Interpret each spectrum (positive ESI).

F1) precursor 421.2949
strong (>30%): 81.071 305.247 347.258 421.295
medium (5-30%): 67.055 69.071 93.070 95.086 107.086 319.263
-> The ion is C25H41O5+. Energy setting: 27.5.
Annotated peaks: 67.055: C5H7+ | 69.071: C5H9+ | 81.071: C6H9+ | 93.070: C7H9+ | 95.086: C7H11+ | 107.086: C8H11+ | 305.247: C20H33O2+ (C5H8O3 lost) | 319.263: C21H35O2+ (C4H6O3 lost) | 347.258: C22H35O3+ (C3H6O2 lost) | 421.295: C25H41O5+ precursor

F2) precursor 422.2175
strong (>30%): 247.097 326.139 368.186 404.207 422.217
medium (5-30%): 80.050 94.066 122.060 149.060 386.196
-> C22H32NO7+; most likely C22H31NO7 as [M+H]+. No structure assigned. Energy setting: 27.5.
Annotated peaks: 80.050: C5H6N+ | 94.066: C6H8N+ | 122.060: C7H8NO+ | 149.060: C9H9O2+ | 247.097: C14H15O4+ (C8H17NO3 lost) | 326.139: C19H20NO4+ (C3H12O3 lost) | 368.186: C22H26NO4+ (3 H2O lost) | 386.196: C22H28NO5+ (2 H2O lost) | 404.207: C22H30NO6+ (H2O lost) | 422.217: C22H32NO7+ precursor

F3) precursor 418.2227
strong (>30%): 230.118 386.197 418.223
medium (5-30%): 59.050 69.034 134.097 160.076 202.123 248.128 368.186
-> The ion is C23H32NO6+. Energy setting: 27.5.
Annotated peaks: 59.050: C3H7O+ | 69.034: C4H5O+ | 134.097: C9H12N+ | 160.076: C10H10NO+ | 202.123: C13H16NO+ | 230.118: C14H16NO2+ (C9H16O4 lost) | 248.128: C14H18NO3+ (C9H14O3 lost) | 368.186: C22H26NO4+ (CH6O2 lost) | 386.197: C22H28NO5+ (CH4O lost) | 418.223: C23H32NO6+ precursor

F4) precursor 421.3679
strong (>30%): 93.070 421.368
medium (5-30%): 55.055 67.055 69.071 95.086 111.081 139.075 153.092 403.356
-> The ion is C27H49O3+. Energy setting: 27.5.
Annotated peaks: 55.055: C4H7+ | 67.055: C5H7+ | 69.071: C5H9+ | 93.070: C7H9+ | 95.086: C7H11+ | 111.081: C7H11O+ | 139.075: C8H11O2+ | 153.092: C9H13O2+ | 403.356: C27H47O2+ (H2O lost) | 421.368: C27H49O3+ precursor

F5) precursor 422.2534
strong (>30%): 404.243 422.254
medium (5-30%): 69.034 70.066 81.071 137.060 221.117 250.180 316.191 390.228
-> C23H36NO6+; most likely C23H35NO6 as [M+H]+. No structure assigned. Energy setting: 27.5.
Annotated peaks: 69.034: C4H5O+ | 70.066: C4H8N+ | 81.071: C6H9+ | 137.060: C8H9O2+ | 221.117: C13H17O3+ | 250.180: C15H24NO2+ (C8H12O4 lost) | 316.191: C19H26NO3+ (C4H10O3 lost) | 390.228: C22H32NO5+ (CH4O lost) | 404.243: C23H34NO5+ (H2O lost) | 422.254: C23H36NO6+ precursor

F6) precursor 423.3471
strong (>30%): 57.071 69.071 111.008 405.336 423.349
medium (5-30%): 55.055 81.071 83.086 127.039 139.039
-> C26H47O4+; most likely C26H46O4 as [M+H]+. No structure assigned. Energy setting: 27.5.
Annotated peaks: 55.055: C4H7+ | 57.071: C4H9+ | 69.071: C5H9+ | 81.071: C6H9+ | 83.086: C6H11+ | 111.008: C5H3O3+ | 127.039: C6H7O3+ | 139.039: C7H7O3+ | 405.336: C26H45O3+ (H2O lost) | 423.349: C26H47O4+ precursor

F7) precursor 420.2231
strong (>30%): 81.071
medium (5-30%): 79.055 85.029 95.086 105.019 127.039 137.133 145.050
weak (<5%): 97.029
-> C19H34NO9+; most likely C19H30O9 as [M+NH4]+. No structure assigned. Energy setting: 27.5.
Possible structures for C19H30O9 [M+NH4]+ (probability): C=CC(C)(CCC=C(C)C)OC1OC(COC(=O)CC(=O)O)C(O)C(O)C1O: 0.44 | CC(C)=CCCC(C)=CCOC1OC(COC(=O)CC(=O)O)C(O)C(O)C1O: 0.33 | not listed: 0.23
Annotated peaks: 79.055: C6H7+ | 81.071: C6H9+ | 85.029: C4H5O2+ | 95.086: C7H11+ | 97.029: C5H5O2+ | 105.019: C3H5O4+ | 127.039: C6H7O3+ | 137.133: C10H17+ | 145.050: C6H9O4+

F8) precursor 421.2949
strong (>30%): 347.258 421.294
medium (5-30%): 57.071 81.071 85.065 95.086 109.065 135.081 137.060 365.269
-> The ion is C25H41O5+. Energy setting: 27.5.
Annotated peaks: 57.071: C4H9+ | 81.071: C6H9+ | 85.065: C5H9O+ | 95.086: C7H11+ | 109.065: C7H9O+ | 135.081: C9H11O+ | 137.060: C8H9O2+ | 347.258: C22H35O3+ (C3H6O2 lost) | 365.269: C22H37O4+ (C3H4O lost) | 421.294: C25H41O5+ precursor

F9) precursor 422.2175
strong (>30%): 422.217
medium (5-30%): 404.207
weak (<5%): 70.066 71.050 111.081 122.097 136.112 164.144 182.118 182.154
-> C22H32NO7+; most likely C22H31NO7 as [M+H]+. No structure assigned. Energy setting: 27.5.
Annotated peaks: 70.066: C4H8N+ | 71.050: C4H7O+ | 111.081: C7H11O+ | 122.097: C8H12N+ | 136.112: C9H14N+ | 164.144: C11H18N+ | 182.118: C10H16NO2+ | 182.154: C11H20NO+ | 404.207: C22H30NO6+ (H2O lost) | 422.217: C22H32NO7+ precursor

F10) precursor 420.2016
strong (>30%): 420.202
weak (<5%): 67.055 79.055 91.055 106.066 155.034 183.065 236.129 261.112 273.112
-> C22H30NO7+; most likely C22H29NO7 as [M+H]+. No structure assigned. Energy setting: 27.5.
Annotated peaks: 67.055: C5H7+ | 79.055: C6H7+ | 91.055: C7H7+ | 106.066: C7H8N+ | 155.034: C7H7O4+ | 183.065: C9H11O4+ | 236.129: C13H18NO3+ (C9H12O4 lost) | 261.112: C15H17O4+ (C7H13NO3 lost) | 273.112: C16H17O4+ (C6H13NO3 lost) | 420.202: C22H30NO7+ precursor

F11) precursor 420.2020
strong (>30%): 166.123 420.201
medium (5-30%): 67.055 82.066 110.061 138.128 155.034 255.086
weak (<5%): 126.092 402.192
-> Ion formula probably C22H30NO7+. Energy setting: 27.5.
Annotated peaks: 67.055: C5H7+ | 82.066: C5H8N+ | 110.061: C6H8NO+ | 126.092: C7H12NO+ | 138.128: C9H16N+ | 155.034: C7H7O4+ | 166.123: C10H16NO+ | 255.086: C12H15O6+ (C10H15NO lost) | 402.192: C22H28NO6+ (H2O lost) | 420.201: C22H30NO7+ precursor

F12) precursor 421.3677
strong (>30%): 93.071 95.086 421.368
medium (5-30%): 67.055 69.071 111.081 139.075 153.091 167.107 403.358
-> The ion is C27H49O3+. Energy setting: 27.5.
Annotated peaks: 67.055: C5H7+ | 69.071: C5H9+ | 93.071: C7H9+ | 95.086: C7H11+ | 111.081: C7H11O+ | 139.075: C8H11O2+ | 153.091: C9H13O2+ | 167.107: C10H15O2+ | 403.358: C27H47O2+ (H2O lost) | 421.368: C27H49O3+ precursor

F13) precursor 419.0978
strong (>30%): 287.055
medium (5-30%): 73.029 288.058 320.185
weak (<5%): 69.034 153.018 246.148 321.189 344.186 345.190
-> The ion is C20H19O10+. Energy setting: 27.5.
Annotated peaks: 73.029: C3H5O2+ | 287.055: C15H11O6+ (C5H8O4 lost)

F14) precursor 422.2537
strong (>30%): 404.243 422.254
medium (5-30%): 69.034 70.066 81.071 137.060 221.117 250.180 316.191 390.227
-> C23H36NO6+; most likely C23H35NO6 as [M+H]+. No structure assigned. Energy setting: 27.5.
Annotated peaks: 69.034: C4H5O+ | 70.066: C4H8N+ | 81.071: C6H9+ | 137.060: C8H9O2+ | 221.117: C13H17O3+ | 250.180: C15H24NO2+ (C8H12O4 lost) | 316.191: C19H26NO3+ (C4H10O3 lost) | 390.227: C22H32NO5+ (CH4O lost) | 404.243: C23H34NO5+ (H2O lost) | 422.254: C23H36NO6+ precursor

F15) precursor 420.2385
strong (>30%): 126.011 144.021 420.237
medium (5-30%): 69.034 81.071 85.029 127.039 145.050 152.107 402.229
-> The ion is C23H34NO6+. Energy setting: 27.5.
Annotated peaks: 69.034: C4H5O+ | 81.071: C6H9+ | 85.029: C4H5O2+ | 127.039: C6H7O3+ | 145.050: C6H9O4+ | 152.107: C9H14NO+ | 420.237: C23H34NO6+ precursor

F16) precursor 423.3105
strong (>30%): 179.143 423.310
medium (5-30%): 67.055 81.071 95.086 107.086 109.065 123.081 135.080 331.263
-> C25H43O5+; most likely C25H42O5 as [M+H]+. No structure assigned. Energy setting: 27.5.
Possible structures for C25H42O5 [M+H]+ (probability): CCCCCc1oc(C=CCCCCCCCCC(=O)OCC(O)CO)c(C)c1C (in silico): 0.16 | not listed: 0.84
Annotated peaks: 67.055: C5H7+ | 81.071: C6H9+ | 95.086: C7H11+ | 107.086: C8H11+ | 109.065: C7H9O+ | 123.081: C8H11O+ | 135.080: C9H11O+ | 179.143: C12H19O+ | 331.263: C22H35O2+ (C3H8O3 lost) | 423.310: C25H43O5+ precursor

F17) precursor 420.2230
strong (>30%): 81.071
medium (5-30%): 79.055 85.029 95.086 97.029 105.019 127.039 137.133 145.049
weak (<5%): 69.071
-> C19H34NO9+; most likely C19H30O9 as [M+NH4]+. No structure assigned. Energy setting: 27.5.
Possible structures for C19H30O9 [M+NH4]+ (probability): C=CC(C)(CCC=C(C)C)OC1OC(COC(=O)CC(=O)O)C(O)C(O)C1O: 0.44 | CC(C)=CCCC(C)=CCOC1OC(COC(=O)CC(=O)O)C(O)C(O)C1O: 0.33 | not listed: 0.23
Annotated peaks: 69.071: C5H9+ | 79.055: C6H7+ | 81.071: C6H9+ | 85.029: C4H5O2+ | 95.086: C7H11+ | 97.029: C5H5O2+ | 105.019: C3H5O4+ | 127.039: C6H7O3+ | 137.133: C10H17+ | 145.049: C6H9O4+

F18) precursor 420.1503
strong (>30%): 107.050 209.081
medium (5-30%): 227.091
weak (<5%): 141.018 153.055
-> C17H26NO11+; most likely C17H22O11 as [M+NH4]+. No structure assigned. Likely class: Organooxygen compounds. Energy setting: 27.5.
Annotated peaks: 107.050: C7H7O+ | 141.018: C6H5O4+ | 153.055: C8H9O3+ | 209.081: C11H13O4+ | 227.091: C11H15O5+ (C6H11NO6 lost)

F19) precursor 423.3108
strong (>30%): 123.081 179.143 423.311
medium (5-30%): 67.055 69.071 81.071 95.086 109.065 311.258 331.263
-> C25H43O5+; most likely C25H42O5 as [M+H]+. No structure assigned. Energy setting: 27.5.
Possible structures for C25H42O5 [M+H]+ (probability): CCCCCc1oc(C=CCCCCCCCCC(=O)OCC(O)CO)c(C)c1C (in silico): 0.16 | not listed: 0.84
Annotated peaks: 67.055: C5H7+ | 69.071: C5H9+ | 81.071: C6H9+ | 95.086: C7H11+ | 109.065: C7H9O+ | 123.081: C8H11O+ | 179.143: C12H19O+ | 311.258: C19H35O3+ (C6H8O2 lost) | 331.263: C22H35O2+ (C3H8O3 lost) | 423.311: C25H43O5+ precursor

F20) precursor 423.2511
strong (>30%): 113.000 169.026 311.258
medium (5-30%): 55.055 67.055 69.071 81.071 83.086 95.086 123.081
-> C20H40O7P+; most likely C20H39O7P as [M+H]+. No structure assigned. Likely class: Glycerophospholipids. Energy setting: 27.5.
Possible structures for C20H39O7P [M+H]+ (probability): CCCCCCC=CCCCCCCCC(=O)OCC(O)COP(=O)(O)OC (in silico): 0.18 | not listed: 0.82
Annotated peaks: 55.055: C4H7+ | 67.055: C5H7+ | 69.071: C5H9+ | 81.071: C6H9+ | 83.086: C6H11+ | 95.086: C7H11+ | 113.000: CH6O4P+ | 123.081: C8H11O+ | 169.026: C4H10O5P+ | 311.258: C19H35O3+ (CH5O4P lost)

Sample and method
Organism listed for the study: Stemona japonica
Instrument: Q Exactive
Data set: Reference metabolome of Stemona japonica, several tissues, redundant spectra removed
